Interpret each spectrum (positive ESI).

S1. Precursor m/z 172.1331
strong (>30%): 109.1015 [C8H13+] 100.1125 67.0549 [C5H7+]
medium (5-30%): 155.1066 [C9H15O2+] 86.0970 150.0141 110.1048 128.1437 101.1158 95.0861 [C7H11+] 142.1465 119.0856 [C9H11+] 122.0192 72.0814 130.9663 148.9769 132.0036 58.0659 81.0705 [C6H9+] 83.0861 [C6H11+] 149.9402
weak (<5%): 137.0960 [C9H13O+] 59.0499 [C3H7O+] 91.0546 [C7H7+] 89.0714 111.0807 71.0498 72.0451 68.0583 113.1076 85.0654 131.9299 156.1100 89.9402 107.9506 172.1330 [C9H18NO2+ precursor]
Interpretation: Ion formula C9H18NO2+; adduct and structure open. Confidence 1.00. RT 282 s.

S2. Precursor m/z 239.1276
strong (>30%): 105.0339 [C7H5O+] 163.0753 [C10H11O2+] 59.0499 [C3H7O+]
medium (5-30%): 69.0706 [C5H9+] 57.0707 [C4H9+] 198.2215 85.0653 [C5H9O+] 111.1172 [C8H15+] 164.0786 121.1013 [C9H13+] 83.0861 [C6H11+] 95.0861 [C7H11+] 100.1125 223.1685 97.1016 [C7H13+] 106.0372 123.0806 [C8H11O+] 167.1543 90.9771 60.0451 79.0549 [C6H7+] 67.0549 [C5H7+] 57.0343 [C3H5O+] 89.0602 [C4H9O2+] 84.9603
weak (<5%): 85.1017 [C6H13+] 55.0551 [C4H7+] 107.1114 120.8720 71.0862 [C5H11+] 222.1854 221.9835 109.1016 [C8H13+] 95.9945 78.9825 80.0715
Interpretation: Likely formula C13H18O4 ([M+H]+, ion C13H19O4+). Confidence 0.95. RT 246 s.

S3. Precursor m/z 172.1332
strong (>30%): 100.1125 109.1015 [C8H13+] 67.0549 [C5H7+]
medium (5-30%): 155.1065 [C9H15O2+] 142.1464 86.0969 128.1434 150.0142 110.1048 101.1158 148.9771 122.0193 83.0861 [C6H11+] 72.0814 119.0857 [C9H11+] 130.9667 95.0859 [C7H11+] 137.0961 [C9H13O+] 58.0659
weak (<5%): 132.0037 81.0705 [C6H9+] 91.0547 149.9401 143.1497 59.0499 113.1076 55.0550 68.0583 111.0808 89.9402 131.9298 93.0702 71.0498 69.0706 72.0450 57.0343
Interpretation: Ion formula C9H18NO2+; adduct and structure open. Confidence 1.00. RT 251 s.

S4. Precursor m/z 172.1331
strong (>30%): 100.1125 109.1015 [C8H13+] 67.0549 [C5H7+]
medium (5-30%): 142.1464 155.1066 [C9H15O2+] 86.0969 128.1435 150.0142 119.0856 [C9H11+] 110.1048 95.0859 [C7H11+] 101.1158 148.9770 122.0193 72.0814 83.0861 [C6H11+] 137.0961 [C9H13O+] 130.9664
weak (<5%): 58.0659 81.0705 [C6H9+] 113.1075 132.0036 59.0499 [C3H7O+] 143.1497 71.0498 85.0654 55.0550 111.0807 93.0704 89.9405 156.1101 69.0705 91.0547 149.9405 131.9296 172.1331 [C9H18NO2+ precursor]
Interpretation: Ion formula C9H18NO2+; adduct and structure open. Confidence 1.00. RT 241 s.

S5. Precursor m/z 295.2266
strong (>30%): 177.1637 [C13H21+] 121.1013 [C9H13+] 95.0860 [C7H11+] 81.0705 [C6H9+] 90.9771 107.0858 [C8H11+] 109.1015 [C8H13+] 69.0706 [C5H9+]
medium (5-30%): 93.0704 [C7H9+] 135.1168 [C10H15+] 123.0805 [C8H11O+] 67.0549 [C5H7+] 149.1325 [C11H17+] 178.1670 279.2312 57.0706 [C4H9+] 137.1324 [C10H17+] 83.0861 [C6H11+] 147.1167 125.0963 161.1324 [C12H17+] 137.0960 [C9H13O+] 277.2161 158.9642 80.9484 85.0653 [C5H9O+] 139.1115 133.1012 [C10H13+] 159.1170 [C12H15+] 99.0809 119.0857 [C9H11+] 99.0444 109.0651 [C7H9O+] 113.0964 135.0805 [C9H11O+] 145.1011 [C11H13+]
Interpretation: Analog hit: S-Methoprene | COC(C)(C)CCCC(C)C=CC=C(C)CC(=O)OC(C)C | [M+H]+ | delta -16.0313 | -CH4. Ion C18H31O3+, neutral C18H30O3. The link is tentative. RT 269 s.

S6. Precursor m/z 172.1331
strong (>30%): 109.1015 [C8H13+] 100.1125 67.0549 [C5H7+]
medium (5-30%): 155.1067 [C9H15O2+] 150.0141 128.1436 86.0969 119.0856 [C9H11+] 95.0859 [C7H11+] 101.1158 148.9771 83.0861 [C6H11+] 110.1048 122.0194 81.0705 [C6H9+] 137.0961 [C9H13O+] 130.9665 72.0814
weak (<5%): 58.0659 149.9403 111.0807 [C7H11O+] 91.0548 131.9299 132.0036 172.1331 [C9H18NO2+ precursor] 72.0451 55.0550 85.0653 142.1465 156.1102 89.9402 93.0705 68.0583 59.0499 69.0706 71.0497
Interpretation: Ion formula C9H18NO2+; adduct and structure open. Confidence 1.00. RT 305 s.

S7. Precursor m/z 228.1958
strong (>30%): 95.0860 [C7H11+] 175.1481 [C13H19+] 109.1015 [C8H13+] 81.0705 [C6H9+] 67.0549 [C5H7+] 83.0861 [C6H11+]
medium (5-30%): 193.1586 [C13H21O+] 97.1016 [C7H13+] 55.0550 [C4H7+] 133.1014 [C10H13+] 69.0706 [C5H9+] 119.0858 [C9H11+] 163.9403 151.1480 [C11H19+] 176.1513 147.1168 [C11H15+] 111.0808 [C7H11O+] 107.0858 [C8H11+] 228.1957 [C13H26NO2+ precursor] 93.0704 [C7H9+] 211.1694 [C13H23O2+] 96.0894 123.1169 [C9H15+] 85.0654 [C5H9O+] 151.1118 [C10H15O+] 110.1049 127.1123 [C8H15O+] 212.2370 155.0702 95.0496 [C6H7O+] 90.9770 105.0702 [C8H9+] 91.9805 149.0599 71.0499 [C4H7O+] 116.9525
Interpretation: Ion formula C13H26NO2+; adduct and structure open. Class: Fatty Acyls. Confidence 1.00. RT 254 s.

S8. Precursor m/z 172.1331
strong (>30%): 109.1015 [C8H13+] 100.1125 67.0549 [C5H7+]
medium (5-30%): 155.1066 [C9H15O2+] 150.0141 128.1436 110.1048 86.0970 130.9665 142.1467 101.1158 95.0860 [C7H11+] 83.0861 [C6H11+] 148.9769 122.0195 137.0961 [C9H13O+] 72.0814 81.0705 [C6H9+] 132.0038
weak (<5%): 119.0857 [C9H11+] 59.0499 [C3H7O+] 58.0659 55.0550 71.0498 149.9403 89.0714 93.0704 172.1329 [C9H18NO2+ precursor] 111.0808 131.9300 91.0547 68.0583 85.0653 125.9608 120.0891 89.9404
Interpretation: Ion formula C9H18NO2+; adduct and structure open. Confidence 1.00. RT 293 s.

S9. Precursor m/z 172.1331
strong (>30%): 100.1125 109.1015 [C8H13+] 67.0549 [C5H7+]
medium (5-30%): 155.1066 [C9H15O2+] 128.1436 86.0969 150.0142 122.0194 110.1049 95.0859 [C7H11+] 142.1463 148.9770 101.1159 119.0858 [C9H11+] 72.0814 130.9664 132.0036 137.0960 [C9H13O+] 81.0705 [C6H9+] 83.0861 [C6H11+]
weak (<5%): 58.0659 59.0499 [C3H7O+] 149.9404 71.0498 113.1076 71.0134 72.0451 111.0809 69.0705 93.0703 89.0714 172.1330 [C9H18NO2+ precursor] 131.9298 89.0237 68.0582 143.1497
Interpretation: Ion formula C9H18NO2+; adduct and structure open. Confidence 1.00. RT 272 s.

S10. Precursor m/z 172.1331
strong (>30%): 100.1125 109.1015 [C8H13+] 67.0549 [C5H7+]
medium (5-30%): 155.1066 [C9H15O2+] 150.0142 128.1435 86.0970 142.1466 110.1047 101.1158 119.0858 [C9H11+] 122.0194 130.9664 148.9770 72.0814 132.0035 58.0659 95.0860 [C7H11+] 81.0705 [C6H9+]
weak (<5%): 83.0861 [C6H11+] 71.0498 [C4H7O+] 137.0961 [C9H13O+] 149.9405 113.1076 59.0499 111.0807 143.1494 89.0714 156.1101 55.0550 89.9403 69.0706 93.0703 72.0450 85.0654 125.9609
Interpretation: Ion formula C9H18NO2+; adduct and structure open. Confidence 1.00. RT 261 s.

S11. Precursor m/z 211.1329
strong (>30%): 149.0597 [C9H9O2+] 105.0338 [C7H5O+] 81.0704 [C6H9+]
medium (5-30%): 93.0703 [C7H9+] 67.0549 [C5H7+] 83.0860 [C6H11+] 149.1325 [C11H17+] 95.0859 [C7H11+] 80.9484 167.1544 141.1387 69.0706 [C5H9+] 91.0546 [C7H7+] 107.0859 [C8H11+] 133.1013 [C10H13+] 79.0548 [C6H7+] 135.1169 [C10H15+] 88.0762 109.1015 [C8H13+] 150.0631 126.1279 175.1483 88.9530 96.0812 81.0341 [C5H5O+] 111.0807 [C7H11O+] 121.1014 [C9H13+] 98.0968 119.0857 [C9H11+] 97.1016 [C7H13+] 55.0550 [C4H7+] 82.9455 72.0814 131.0855 [C10H11+]
weak (<5%): 139.1229 85.0654 [C5H9O+]
Interpretation: Ion formula C12H19O3+; adduct and structure open. Confidence 1.00. RT 249 s.

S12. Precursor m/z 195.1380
strong (>30%): 81.0705 [C6H9+] 93.0704 [C7H9+] 67.0549 [C5H7+] 95.0860 [C7H11+] 113.9639 91.0548 [C7H7+] 121.1013 [C9H13+] 135.1169 [C10H15+]
medium (5-30%): 107.0858 [C8H11+] 79.0548 [C6H7+] 177.1639 149.9616 159.1169 [C12H15+] 133.1012 [C10H13+] 69.0706 [C5H9+] 149.1323 [C11H17+] 195.1377 [C12H19O2+ precursor] 81.0340 [C5H5O+] 172.9774 131.0856 [C10H11+] 83.0861 [C6H11+] 55.0550 [C4H7+] 131.9510 97.0652 [C6H9O+] 125.9645 177.1273 [C12H17O+] 126.9721 117.0700 [C9H9+] 83.0497 [C5H7O+] 83.9303 105.0703 [C8H9+] 153.1387 51.9408 57.0343 [C3H5O+] 131.9748 89.0603
Interpretation: Ion formula C12H19O2+; adduct and structure open. Confidence 1.00. RT 244 s.

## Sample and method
Organism or sample type: Homo sapiens
Mass spectrometer: Q Exactive
Study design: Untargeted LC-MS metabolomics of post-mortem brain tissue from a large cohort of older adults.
Sample metadata: material: brain tissue
Title: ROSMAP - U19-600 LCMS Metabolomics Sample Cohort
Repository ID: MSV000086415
